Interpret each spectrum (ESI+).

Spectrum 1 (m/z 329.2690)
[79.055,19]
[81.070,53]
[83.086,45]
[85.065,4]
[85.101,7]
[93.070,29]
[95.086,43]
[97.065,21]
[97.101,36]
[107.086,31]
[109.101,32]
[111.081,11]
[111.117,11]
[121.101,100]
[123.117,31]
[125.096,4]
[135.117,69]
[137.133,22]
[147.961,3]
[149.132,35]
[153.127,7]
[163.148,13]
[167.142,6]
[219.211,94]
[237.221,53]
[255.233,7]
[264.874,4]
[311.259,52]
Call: Ion formula C19H37O4+; adduct and structure open. (p = 1.00). Eluted at 4.9 min.
Assigned peaks: 311.259 C19H35O3+ (H2O lost); 255.233 C16H31O2+ (C3H6O2 lost); 237.221 C16H29O+ (C3H8O3 lost); 219.211 C16H27+; 167.142 C11H19O+; 163.148 C12H19+; 153.127 C10H17O+; 149.132 C11H17+; 137.133 C10H17+; 135.117 C10H15+; 123.117 C9H15+; 121.101 C9H13+; 111.117 C8H15+; 111.081 C7H11O+; 109.101 C8H13+; 107.086 C8H11+; 97.101 C7H13+; 97.065 C6H9O+; 95.086 C7H11+; 93.070 C7H9+; 85.101 C6H13+; 85.065 C5H9O+; 83.086 C6H11+; 81.070 C6H9+; 79.055 C6H7+

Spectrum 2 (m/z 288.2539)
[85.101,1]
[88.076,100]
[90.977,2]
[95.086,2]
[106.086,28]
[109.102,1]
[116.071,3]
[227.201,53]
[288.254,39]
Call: Putatively Lauryl diethanolamide (C16H33NO3, [M+H]+): O=C(CCCCCCCCCCC)N(CCO)CCO Chain isomers are possible. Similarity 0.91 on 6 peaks. Eluted at 4.2 min.
Assigned peaks: 288.254 C16H34NO3+ (precursor); 227.201 C14H27O2+ (C2H7NO lost); 109.102 C8H13+; 106.086 C4H12NO2+; 95.086 C7H11+; 88.076 C4H10NO+; 85.101 C6H13+

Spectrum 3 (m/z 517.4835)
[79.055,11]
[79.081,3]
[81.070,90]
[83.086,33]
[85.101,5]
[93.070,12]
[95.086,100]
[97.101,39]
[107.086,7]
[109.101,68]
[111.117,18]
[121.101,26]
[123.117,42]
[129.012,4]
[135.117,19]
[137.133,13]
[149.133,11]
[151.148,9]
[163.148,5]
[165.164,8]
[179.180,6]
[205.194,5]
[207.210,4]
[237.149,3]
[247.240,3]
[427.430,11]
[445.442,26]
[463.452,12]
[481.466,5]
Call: C31H65O5+; most likely C31H64O5 as [M+H]+. No structure assigned. (p = 0.97). Eluted at 5.8 min.
Assigned peaks: 463.452 C31H59O2+ (3 H2O lost); 445.442 C31H57O+ (H8O4 lost); 427.430 C31H55+ (H10O5 lost); 179.180 C13H23+; 165.164 C12H21+; 163.148 C12H19+; 151.148 C11H19+; 149.133 C11H17+; 137.133 C10H17+; 135.117 C10H15+; 123.117 C9H15+; 121.101 C9H13+; 111.117 C8H15+; 109.101 C8H13+; 107.086 C8H11+; 97.101 C7H13+; 95.086 C7H11+; 93.070 C7H9+; 85.101 C6H13+; 83.086 C6H11+; 81.070 C6H9+; 79.055 C6H7+

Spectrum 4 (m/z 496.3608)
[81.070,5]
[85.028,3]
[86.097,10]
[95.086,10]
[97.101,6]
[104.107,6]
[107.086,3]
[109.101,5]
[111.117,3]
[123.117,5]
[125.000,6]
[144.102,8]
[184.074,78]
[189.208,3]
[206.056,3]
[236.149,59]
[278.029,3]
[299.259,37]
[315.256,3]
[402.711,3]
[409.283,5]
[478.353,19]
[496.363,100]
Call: Level 3: LDGTS 18:3 | C28H49NO6 | [M+H]+. Eluted at 4.8 min.
Assigned peaks: 496.363 C28H50NO6+ (precursor); 478.353 C28H48NO5+ (H2O lost); 299.259 C18H35O3+; 236.149 C10H22NO5+; 144.102 C7H14NO2+; 123.117 C9H15+; 109.101 C8H13+; 97.101 C7H13+; 95.086 C7H11+; 81.070 C6H9+

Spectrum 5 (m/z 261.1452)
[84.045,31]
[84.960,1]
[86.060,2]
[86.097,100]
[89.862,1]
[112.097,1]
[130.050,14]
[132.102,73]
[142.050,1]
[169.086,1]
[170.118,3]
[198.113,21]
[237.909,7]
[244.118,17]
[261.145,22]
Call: Level 2: gamma-Glutamylleucine | C11H20N2O5 | [M+H]+ | OC(=O)C(CC(C)C)NC(=O)CCC(N)C(=O)O Stereochemistry is not determined. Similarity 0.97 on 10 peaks. Eluted at 1.1 min.
Assigned peaks: 261.145 C11H21N2O5+ (precursor); 244.118 C11H18NO5+ (NH3 lost); 198.113 C10H16NO3+ (CH5NO2 lost); 170.118 C9H16NO2+ (C2H5NO3 lost); 169.086 C9H13O3+ (C2H8N2O2 lost); 142.050 C6H8NO3+; 132.102 C6H14NO2+; 130.050 C5H8NO3+; 86.097 C5H12N+; 86.060 C4H8NO+; 84.045 C4H6NO+

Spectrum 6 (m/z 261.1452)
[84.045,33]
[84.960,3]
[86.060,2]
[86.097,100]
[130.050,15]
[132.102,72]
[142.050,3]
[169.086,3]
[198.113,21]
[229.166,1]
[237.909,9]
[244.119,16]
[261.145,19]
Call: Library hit: gamma-Glutamylleucine; C11H20N2O5; [M+H]+; CC(C)CC(NC(=O)CCC(N)C(=O)O)C(=O)O. No standard was run, so an isomer is possible. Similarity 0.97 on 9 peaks. Eluted at 1.1 min.
Assigned peaks: 261.145 C11H21N2O5+ (precursor); 244.119 C11H18NO5+ (NH3 lost); 198.113 C10H16NO3+ (CH5NO2 lost); 169.086 C9H13O3+ (C2H8N2O2 lost); 142.050 C6H8NO3+; 132.102 C6H14NO2+; 130.050 C5H8NO3+; 86.097 C5H12N+; 86.060 C4H8NO+; 84.045 C4H6NO+

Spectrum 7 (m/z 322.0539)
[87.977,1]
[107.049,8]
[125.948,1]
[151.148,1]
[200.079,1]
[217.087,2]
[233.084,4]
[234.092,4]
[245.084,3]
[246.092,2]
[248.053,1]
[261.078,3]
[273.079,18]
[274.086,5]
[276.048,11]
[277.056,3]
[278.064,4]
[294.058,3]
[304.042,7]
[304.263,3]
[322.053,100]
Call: Ion formula C18H12NO3S+; adduct and structure open. (p = 0.99). Eluted at 4.2 min.
Assigned peaks: 322.053 C18H12NO3S+ (precursor); 304.042 C18H10NO2S+ (H2O lost); 294.058 C17H12NO2S+ (CO lost); 278.064 C17H12NOS+ (CO2 lost); 277.056 C17H11NOS+•; 276.048 C17H10NOS+ (CH2O2 lost); 274.086 C18H12NO2+ (OS lost); 273.079 C18H11NO2+•; 261.078 C17H11NO2+•; 248.053 C16H10NS+ (C2H2O3 lost); 246.092 C17H12NO+ (CO2S lost); 245.084 C17H11NO+•; 234.092 C16H12NO+ (C2O2S lost); 233.084 C16H11NO+•

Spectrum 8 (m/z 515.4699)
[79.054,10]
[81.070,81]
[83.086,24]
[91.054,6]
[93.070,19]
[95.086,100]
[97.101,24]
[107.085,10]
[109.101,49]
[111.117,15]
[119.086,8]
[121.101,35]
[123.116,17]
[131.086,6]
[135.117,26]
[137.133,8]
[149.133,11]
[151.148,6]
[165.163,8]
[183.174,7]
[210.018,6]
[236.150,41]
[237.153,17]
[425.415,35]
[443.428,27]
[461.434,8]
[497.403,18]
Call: C31H63O5+; most likely C31H62O5 as [M+H]+. No structure assigned. (p = 0.96). Eluted at 5.7 min.
Chance of each structure for C31H62O5 [M+H]+: 2-[2,2,3,3-tetrakis(2-hydroxyethyl)cyclohenicosyl]ethanol, OCCC1CCCCCCCCCCCCCCCCCCC(CCO)(CCO)C1(CCO)CCO, p=0.13; [2,2,3,3-tetrakis(hydroxymethyl)cyclohexacosyl]methanol, OCC1CCCCCCCCCCCCCCCCCCCCCCCC(CO)(CO)C1(CO)CO, p=0.06; other, p=0.81
Assigned peaks: 461.434 C31H57O2+ (3 H2O lost); 425.415 C31H53+ (H10O5 lost); 183.174 C12H23O+; 165.163 C12H21+; 151.148 C11H19+; 149.133 C11H17+; 137.133 C10H17+; 135.117 C10H15+; 131.086 C10H11+; 123.116 C9H15+; 121.101 C9H13+; 119.086 C9H11+; 111.117 C8H15+; 109.101 C8H13+; 107.085 C8H11+; 97.101 C7H13+; 95.086 C7H11+; 93.070 C7H9+; 91.054 C7H7+; 83.086 C6H11+; 81.070 C6H9+; 79.054 C6H7+

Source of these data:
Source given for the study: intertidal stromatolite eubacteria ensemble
Acquired on: Q Exactive
Study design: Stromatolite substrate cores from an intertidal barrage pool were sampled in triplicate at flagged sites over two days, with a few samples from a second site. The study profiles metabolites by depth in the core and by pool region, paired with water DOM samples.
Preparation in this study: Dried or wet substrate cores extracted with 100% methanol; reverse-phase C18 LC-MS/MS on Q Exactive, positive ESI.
This injection: core depth: middle; extract: methanol (100%); material: stromatolite substrate core; method: C18 reverse phase, positive ESI, Q Exactive; time: day 1; setting: Middle of pool
Title: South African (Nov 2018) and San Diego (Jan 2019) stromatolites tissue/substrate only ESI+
